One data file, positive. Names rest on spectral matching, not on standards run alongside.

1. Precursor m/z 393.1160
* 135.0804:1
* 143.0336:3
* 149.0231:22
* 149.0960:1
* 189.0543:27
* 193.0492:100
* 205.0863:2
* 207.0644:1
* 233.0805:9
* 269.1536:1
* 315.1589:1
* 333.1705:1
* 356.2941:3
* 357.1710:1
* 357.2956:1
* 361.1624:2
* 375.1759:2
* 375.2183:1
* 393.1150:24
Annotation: Ion formula probably C19H21O9+. Observed at 11.4 min.

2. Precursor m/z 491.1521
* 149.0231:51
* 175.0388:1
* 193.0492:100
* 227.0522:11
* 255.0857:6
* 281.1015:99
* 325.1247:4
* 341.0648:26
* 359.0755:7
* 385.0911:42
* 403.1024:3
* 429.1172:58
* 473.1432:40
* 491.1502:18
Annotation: The ion is C24H27O11+. Observed at 11.2 min.

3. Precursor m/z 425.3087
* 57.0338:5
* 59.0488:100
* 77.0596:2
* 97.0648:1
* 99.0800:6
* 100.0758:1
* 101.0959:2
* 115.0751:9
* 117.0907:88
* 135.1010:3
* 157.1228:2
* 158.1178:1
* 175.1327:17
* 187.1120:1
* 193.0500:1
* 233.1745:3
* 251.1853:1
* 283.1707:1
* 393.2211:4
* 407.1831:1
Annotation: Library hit: PPG (7); C21H44O8; [M+H]+; CC(O)COC(C)COC(C)COC(C)COC(C)COC(C)COC(C)CO. Class: Organooxygen compounds. Observed at 11.1 min.

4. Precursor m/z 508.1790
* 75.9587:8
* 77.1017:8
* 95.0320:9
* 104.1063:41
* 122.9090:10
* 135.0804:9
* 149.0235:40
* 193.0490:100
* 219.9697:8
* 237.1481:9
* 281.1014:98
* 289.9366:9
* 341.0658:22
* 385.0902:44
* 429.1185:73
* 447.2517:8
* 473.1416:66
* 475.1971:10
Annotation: The ion is C24H30NO11+. Observed at 11.2 min.

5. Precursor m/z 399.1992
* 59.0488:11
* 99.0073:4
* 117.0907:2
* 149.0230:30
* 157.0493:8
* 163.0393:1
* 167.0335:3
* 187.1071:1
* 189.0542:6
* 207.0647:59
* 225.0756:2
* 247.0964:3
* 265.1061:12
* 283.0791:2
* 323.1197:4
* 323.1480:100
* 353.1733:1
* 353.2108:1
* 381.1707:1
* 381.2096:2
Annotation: Ion C20H31O8+, likely [M+H]+ of C20H30O8; structure open. Class: Benzene and substituted derivatives. Observed at 11.4 min.
Candidates for C20H30O8 [M+H]+, with the chance of each: bis[2-(2-hydroxypropoxy)propyl] benzene-1,4-dicarboxylate, CC(O)COC(C)COC(=O)c1ccc(C(=O)OCC(C)OCC(C)O)cc1 0.31; CC(O)COCC(C)OC(=O)c1ccc(C(=O)OC(C)COCC(C)O)cc1 0.12; bis[3-(3-hydroxypropoxy)propyl] benzene-1,4-dicarboxylate, O=C(OCCCOCCCO)c1ccc(C(=O)OCCCOCCCO)cc1 0.04; other 0.53

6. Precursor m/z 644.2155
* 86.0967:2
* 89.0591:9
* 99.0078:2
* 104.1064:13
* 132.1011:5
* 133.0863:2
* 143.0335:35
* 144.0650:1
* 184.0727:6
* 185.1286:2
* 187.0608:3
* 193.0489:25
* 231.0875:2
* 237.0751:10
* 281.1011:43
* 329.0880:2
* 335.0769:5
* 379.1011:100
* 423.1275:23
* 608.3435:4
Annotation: The ion is C28H38NO16+. Class: Carboxylic acids and derivatives. Observed at 11.4 min.

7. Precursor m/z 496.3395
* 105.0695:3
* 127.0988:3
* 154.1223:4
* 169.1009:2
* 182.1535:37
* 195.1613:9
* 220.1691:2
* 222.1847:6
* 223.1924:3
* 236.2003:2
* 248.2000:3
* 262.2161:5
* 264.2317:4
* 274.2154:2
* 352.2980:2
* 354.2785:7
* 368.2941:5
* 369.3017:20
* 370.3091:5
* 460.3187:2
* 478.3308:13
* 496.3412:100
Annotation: The ion is C31H46NO4+. Observed at 11.5 min.

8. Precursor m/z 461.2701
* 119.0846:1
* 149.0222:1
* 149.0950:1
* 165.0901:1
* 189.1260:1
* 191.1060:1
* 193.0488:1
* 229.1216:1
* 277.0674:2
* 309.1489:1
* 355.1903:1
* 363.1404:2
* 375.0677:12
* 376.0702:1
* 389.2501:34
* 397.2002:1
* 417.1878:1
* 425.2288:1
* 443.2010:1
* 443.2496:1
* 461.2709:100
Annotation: Ion C21H42NaO9+, likely [M+Na]+ of C21H42O9; structure open. Observed at 11.4 min.
Candidates for C21H42O9 [M+Na]+, with the chance of each: CCCCCCOCCOCCOCCOCCOCCOCCOCCC(=O)O 0.46; CC(O)COC(C)COC(C)COC(C)COC(C)COC(C)COCCC(=O)O 0.03; other 0.51

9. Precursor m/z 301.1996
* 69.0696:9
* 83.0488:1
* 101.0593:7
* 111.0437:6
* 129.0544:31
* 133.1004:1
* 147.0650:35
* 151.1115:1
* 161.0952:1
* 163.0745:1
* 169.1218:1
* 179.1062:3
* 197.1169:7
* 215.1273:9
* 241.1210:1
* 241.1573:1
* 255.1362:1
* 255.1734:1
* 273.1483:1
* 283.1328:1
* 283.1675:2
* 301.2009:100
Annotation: The ion is C16H29O5+. Observed at 11.2 min.

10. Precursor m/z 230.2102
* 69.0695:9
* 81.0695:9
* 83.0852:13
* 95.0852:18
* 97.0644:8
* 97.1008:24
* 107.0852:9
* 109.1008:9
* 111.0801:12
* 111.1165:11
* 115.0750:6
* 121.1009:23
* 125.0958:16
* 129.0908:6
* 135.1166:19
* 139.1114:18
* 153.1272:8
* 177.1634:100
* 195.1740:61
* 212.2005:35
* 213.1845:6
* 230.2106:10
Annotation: The ion is C13H28NO2+. Observed at 11.4 min.

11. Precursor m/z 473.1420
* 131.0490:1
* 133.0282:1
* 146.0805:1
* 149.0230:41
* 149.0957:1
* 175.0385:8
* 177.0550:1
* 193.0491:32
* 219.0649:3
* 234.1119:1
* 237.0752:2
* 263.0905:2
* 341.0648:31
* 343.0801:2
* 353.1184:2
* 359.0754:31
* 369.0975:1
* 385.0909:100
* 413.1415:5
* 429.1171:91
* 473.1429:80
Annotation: The ion is C24H25O10+. Class: Carboxylic acids and derivatives. Observed at 11.2 min.

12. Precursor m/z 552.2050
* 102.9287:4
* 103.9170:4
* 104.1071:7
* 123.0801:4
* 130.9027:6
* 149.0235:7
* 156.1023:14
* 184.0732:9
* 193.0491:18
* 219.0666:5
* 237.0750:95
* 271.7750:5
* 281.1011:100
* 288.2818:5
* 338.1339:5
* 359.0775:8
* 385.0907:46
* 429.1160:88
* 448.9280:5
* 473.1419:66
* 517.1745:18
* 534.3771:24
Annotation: Ion C26H34NO12+, likely [M+NH4]+ of C26H30O12; structure open. Observed at 11.3 min.
Candidates for C26H30O12 [M+NH4]+, with the chance of each: O=C(OCCOCCO)c1ccc(C(=O)OCCOC(=O)c2ccc(C(=O)OCCOCCO)cc2)cc1 (in silico) 0.19; other 0.81

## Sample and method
Source given for the study: environmental samples
Mass spectrometer: LTQ Orbitrap Elite
Preparation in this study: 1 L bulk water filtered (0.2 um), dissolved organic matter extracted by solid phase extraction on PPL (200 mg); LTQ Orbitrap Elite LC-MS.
Extract: solid phase extraction, PPL 200 mg
Material: bulk seawater dissolved organic matter
Data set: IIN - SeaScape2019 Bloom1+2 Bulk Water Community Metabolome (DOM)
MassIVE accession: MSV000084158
